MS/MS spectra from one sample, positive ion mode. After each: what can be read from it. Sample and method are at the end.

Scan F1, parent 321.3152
55.055/24% <C4H7+>
57.070/24% <C4H9+>
67.055/22% <C5H7+>
69.070/66% <C5H9+>
71.086/18% <C5H11+>
79.054/9% <C6H7+>
81.070/75% <C6H9+>
83.086/82% <C6H11+>
85.101/16% <C6H13+>
93.070/18% <C7H9+>
95.085/80% <C7H11+>
97.101/61% <C7H13+>
107.085/15% <C8H11+>
109.101/63% <C8H13+>
111.117/24% <C8H15+>
121.101/13% <C9H13+>
123.117/30% <C9H15+>
125.132/12% <C9H17+>
135.117/38% <C10H15+>
137.132/13% <C10H17+>
149.132/22% <C11H17+>
163.148/14% <C12H19+>
303.305/29% <C22H39+>
321.315/100% <C22H41O+ (precursor)>
What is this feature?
Ion formula C22H41O+; adduct and structure open. Likely class: Fatty Acyls. Confidence 1.00. tR 7.3 min.

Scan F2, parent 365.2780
126.052/82% <C4H9NNaO2+>
240.232/50% <C15H30NO+>
262.214/60% <C15H29NNaO+>
307.272/94% <C17H36N2NaO+>
365.277/100% <C19H38N2NaO3+ (precursor)>
Best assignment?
[M+Na]+ of C19H38N2O3: Lauramidopropyl betaine, CCCCCCCCCCCC(=O)NCCC[N+](C)(C)CC(=O)[O-], or an isomer much like it. Likely class: Carboxylic acids and derivatives. Confidence 0.94. tR 7.5 min.
Candidates for C19H38N2O3 [M+Na]+, with the chance of each: Lauramidopropyl betaine, CCCCCCCCCCCC(=O)NCCC[N+](C)(C)CC(=O)[O-] 94%; none of these 6%

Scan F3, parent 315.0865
121.028/9% <C7H5O2+>
213.054/62% <C13H9O3+>
214.062/6%
215.070/6% <C13H11O3+>
227.070/12% <C14H11O3+>
237.055/55% <C15H9O3+>
241.050/100% <C14H9O4+>
255.065/35% <C15H11O4+>
265.050/4% <C16H9O4+>
283.060/21% <C16H11O5+>
297.075/15% <C17H13O5+>
315.086/19% <C17H15O6+ (precursor)>
What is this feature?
Ion formula C17H15O6+; adduct and structure open. Confidence 1.00. tR 7.6 min.

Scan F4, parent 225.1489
55.055/8% <C4H7+>
67.055/12% <C5H7+>
69.070/10% <C5H9+>
79.054/6% <C6H7+>
81.070/24% <C6H9+>
83.086/9% <C6H11+>
91.054/11% <C7H7+>
93.070/20% <C7H9+>
95.086/17% <C7H11+>
97.065/5% <C6H9O+>
105.070/19% <C8H9+>
107.085/10% <C8H11+>
109.065/9% <C7H9O+>
119.086/34% <C9H11+>
121.101/6% <C9H13+>
123.080/12% <C8H11O+>
133.101/10% <C10H13+>
135.117/8% <C10H15+>
137.096/8% <C9H13O+>
139.075/8% <C8H11O2+>
143.085/6% <C11H11+>
145.101/17% <C11H13+>
147.117/100% <C11H15+>
149.095/6% <C10H13O+>
151.076/9% <C9H11O2+>
153.091/37% <C9H13O2+>
155.071/9% <C8H11O3+>
161.133/61% <C12H17+>
163.112/8% <C11H15O+>
165.091/25% <C10H13O2+>
165.127/97% <C11H17O+>
171.117/21% <C13H15+>
179.143/27% <C12H19O+>
189.127/41% <C13H17O+>
207.138/54% <C13H19O2+>
225.148/46% <C13H21O3+ (precursor)>
What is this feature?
C13H21O3+; most likely C13H20O3 as [M+H]+. No structure assigned. Confidence 0.71. tR 8.2 min.

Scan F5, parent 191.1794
55.055/3% <C4H7+>
57.070/3% <C4H9+>
67.055/4% <C5H7+>
69.070/16% <C5H9+>
79.054/5% <C6H7+>
81.070/10% <C6H9+>
83.086/11% <C6H11+>
93.070/19% <C7H9+>
95.086/52% <C7H11+>
97.101/8% <C7H13+>
107.086/37% <C8H11+>
109.101/32% <C8H13+>
121.101/57% <C9H13+>
123.117/5% <C9H15+>
135.117/51% <C10H15+>
149.133/14% <C11H17+>
191.179/100% <C14H23+ (precursor)>
Annotation?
Ion formula C14H23+; adduct and structure open. Confidence 1.00. tR 8.4 min.

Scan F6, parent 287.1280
161.060/7% <C10H9O2+>
195.080/4% <C14H11O+>
196.088/4%
212.083/5%
227.107/22% <C15H15O2+>
241.038/9%
255.102/100% <C16H15O3+>
256.109/9%
272.104/5%
287.128/46% <C17H19O4+ (precursor)>
What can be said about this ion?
C17H19O4+; most likely C17H18O4 as [M+H]+. No structure assigned. Confidence 0.76. tR 8.9 min.

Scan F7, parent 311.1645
55.055/8% <C4H7+>
69.070/9% <C5H9+>
91.054/40% <C7H7+>
95.086/17% <C7H11+>
143.086/10% <C11H11+>
145.102/11% <C11H13+>
155.085/19% <C12H11+>
157.065/7% <C11H9O+>
157.101/9% <C12H13+>
159.044/7% <C10H7O2+>
169.102/9% <C13H13+>
173.096/8% <C12H13O+>
180.093/13% <C14H12+•>
181.101/17% <C14H13+>
183.080/16% <C13H11O+>
192.092/8%
193.101/10% <C15H13+>
194.109/8% <C15H14+•>
195.080/11% <C14H11O+>
195.116/37% <C15H15+>
197.059/10% <C13H9O2+>
197.096/8% <C14H13O+>
199.075/21% <C13H11O2+>
201.091/10% <C13H13O2+>
207.083/7%
207.118/10% <C16H15+>
209.096/10% <C15H13O+>
213.090/10%
223.111/20% <C16H15O+>
239.107/27% <C16H15O2+>
251.107/16% <C17H15O2+>
265.158/25% <C19H21O+>
267.139/8%
275.143/11% <C20H19O+>
293.154/35% <C20H21O2+>
311.164/100% <C20H23O3+ (precursor)>
What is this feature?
Ion formula C20H23O3+; adduct and structure open. Confidence 0.99. tR 9.4 min.

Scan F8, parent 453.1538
155.086/27% <C12H11+>
158.073/4%
173.096/100% <C12H13O+ from *Cc1ccc2c(c1)C=CC(C)(C)O2>
327.102/6% <C22H15O3+>
345.111/13% <C22H17O4+>
393.133/4% <C23H21O6+>
Best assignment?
[M+H]+, C25H24O8, COC(=O)C1(Cc2ccc3c(c2)C=CC(C)(C)O3)OC(=O)C(OC)=C1c1ccc(O)c(O)c1, methyl 3-(3,4-dihydroxyphenyl)-2-[(2,2-dimethylchromen-6-yl)methyl]-4-methoxy-5-oxofuran-2-carboxylate [level 2]. tR 9.5 min.

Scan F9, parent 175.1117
60.056/2%
70.065/3%
81.070/1% <C6H9+>
91.054/3% <C7H7+>
105.070/2% <C8H9+>
116.071/2%
117.070/3% <C9H9+>
119.049/6% <C8H7O+>
119.085/3% <C9H11+>
121.065/6% <C8H9O+>
129.069/1% <C10H9+>
133.065/21% <C9H9O+>
133.101/1% <C10H13+>
137.060/3%
142.078/1%
147.081/2% <C10H11O+>
147.117/2% <C11H15+>
157.101/27% <C12H13+>
160.088/2%
175.112/100% <C12H15O+ (precursor)>
Annotation?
The ion is best explained as C12H15O+. tR 9.5 min.

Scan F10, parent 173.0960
122.019/5%
145.101/10% <C11H13+>
150.014/8%
155.086/100% <C12H11+>
158.073/18% <C11H10O+•>
173.096/73% <C12H13O+ (precursor)>
What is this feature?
Ion formula C12H13O+; adduct and structure open. Confidence 1.00. tR 9.6 min.

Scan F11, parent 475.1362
74.963/1%
198.915/1%
207.037/1%
210.997/1%
215.032/2%
217.952/1%
302.040/3% <C13H11NaO7+•>
387.120/4% <C22H20NaO5+>
401.099/26% <C22H18NaO6+>
416.123/4% <C23H21NaO6+•>
425.391/2%
431.146/10% <C24H24NaO6+>
475.136/100% <C25H24NaO8+ (precursor)>
What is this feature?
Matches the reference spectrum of methyl 3-(3,4-dihydroxyphenyl)-2-[(2,2-dimethylchromen-6-yl)methyl]-4-methoxy-5-oxofuran-2-carboxylate. Formula C25H24O8, ion [M+Na]+, structure COC(=O)C1(Cc2ccc3c(c2)C=CC(C)(C)O3)OC(=O)C(OC)=C1c1ccc(O)c(O)c1. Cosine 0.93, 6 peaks. tR 9.6 min.

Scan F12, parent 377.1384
281.096/8% <C21H13O+>
299.106/8% <C21H15O2+>
300.114/9%
303.101/14% <C20H15O3+>
312.078/6%
317.117/8% <C21H17O3+>
327.102/40% <C22H15O3+>
345.112/100% <C22H17O4+>
359.127/5% <C23H19O4+>
377.138/18% <C23H21O5+ (precursor)>
What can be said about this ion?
Ion formula C23H21O5+; adduct and structure open. Confidence 0.99. tR 9.6 min.

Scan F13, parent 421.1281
271.113/5%
281.096/8% <C21H13O+>
299.106/8% <C21H15O2+>
300.114/8%
303.066/4% <C19H11O4+>
303.102/16% <C20H15O3+>
312.079/9%
317.117/8% <C21H17O3+>
327.102/39% <C22H15O3+>
329.081/4% <C21H13O4+>
345.112/100% <C22H17O4+>
359.128/4% <C23H19O4+>
370.084/6%
371.092/12% <C23H15O5+>
377.138/9% <C23H21O5+>
389.102/21% <C23H17O6+>
403.117/11% <C24H19O6+>
Best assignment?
Ion formula C24H21O7+; adduct and structure open. Confidence 0.92. tR 9.6 min.

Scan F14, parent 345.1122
98.994/4%
101.862/4%
271.110/4%
284.082/4%
299.107/13% <C21H15O2+>
302.095/5%
309.090/10% <C22H13O2+>
312.079/34% <C21H12O3+•>
327.101/53% <C22H15O3+>
330.088/7% <C21H14O4+•>
345.113/100% <C22H17O4+ (precursor)>
Identity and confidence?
Ion formula C22H17O4+; adduct and structure open. Confidence 0.99. tR 9.6 min.

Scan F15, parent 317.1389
91.054/5% <C7H7+>
121.065/12% <C8H9O+>
149.060/5% <C9H9O2+>
150.068/20% <C9H10O2+•>
151.075/20% <C9H11O2+>
165.091/100% <C10H13O2+>
179.070/94% <C10H11O3+>
What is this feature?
Level 3: related to the [M+H]+ ion of Chrysotoxine, COc1ccc(CCc2cc(OC)c(O)c(OC)c2)cc1OC, with -H2 (-2.0157 Da). That gives C18H20O5 ([M+H]+). Probably two fewer hydrogens (one more ring or double bond); the site is not known. Treat the relationship as a lead only. tR 10.0 min.

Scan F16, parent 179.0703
91.054/19% <C7H7+>
93.070/5% <C7H9+>
95.049/2% <C6H7O+>
103.054/5% <C8H7+>
119.049/10% <C8H7O+>
121.065/39% <C8H9O+>
134.036/6% <C8H6O2+•>
149.060/11% <C9H9O2+>
164.046/4% <C9H8O3+•>
179.070/100% <C10H11O3+ (precursor)>
What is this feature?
Ion formula C10H11O3+; adduct and structure open. Confidence 1.00. May be an in-source fragment of F15. tR 10.1 min.

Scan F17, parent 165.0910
79.054/6% <C6H7+>
103.054/4% <C8H7+>
105.070/18% <C8H9+>
107.060/3%
118.041/2%
121.065/4% <C8H9O+>
133.065/12% <C9H9O+>
134.073/8% <C9H10O+•>
135.044/5% <C8H7O2+>
135.080/7% <C9H11O+>
148.087/3%
150.068/55% <C9H10O2+•>
165.091/100% <C10H13O2+ (precursor)>
Identity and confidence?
Ion formula C10H13O2+; adduct and structure open. Confidence 1.00. tR 10.1 min.
Candidates, with the chance of each: 1-(3,4-dimethoxyphenyl)ethanol, COc1ccc(C(C)O)cc1OC as [M+H-H2O]+ 26%; 3,4-Dimethoxystyrene, C=Cc1ccc(OC)c(OC)c1 as [M+H]+ 4%; 3,4-Dimethoxyphenethyl alcohol, COc1ccc(CCO)cc1OC as [M+H-H2O]+ 4%; none of these 66%

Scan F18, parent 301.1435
227.107/4% <C15H15O2+>
255.102/16% <C16H15O3+>
270.125/100% <C17H18O3+•>
271.097/5% <C16H15O4+>
286.120/27% <C17H18O4+•>
301.143/79% <C18H21O4+ (precursor)>
Best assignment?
Level 2: 2,3,5,7-tetramethoxy-9,10-dihydrophenanthrene | C18H20O4 | [M+H]+ | COc1cc2c(c(OC)c1)-c1cc(OC)c(OC)cc1CC2. Compound class: Benzenoids / Phenanthrenes and derivatives. tR 10.3 min.

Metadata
Mass spectrometer: Q Exactive
Preparation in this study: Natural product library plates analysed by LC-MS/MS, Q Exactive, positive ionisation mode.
Study design: A library of natural product samples arranged in multi-well plates was profiled by LC-MS/MS in positive mode on a Q Exactive for GNPS spectral library building. No treatment comparison is designed.
Material: natural product library plate
Method: Q Exactive, positive mode
Title: NIH NPAC ACONN Natural Products - Q-Exactive - Positive
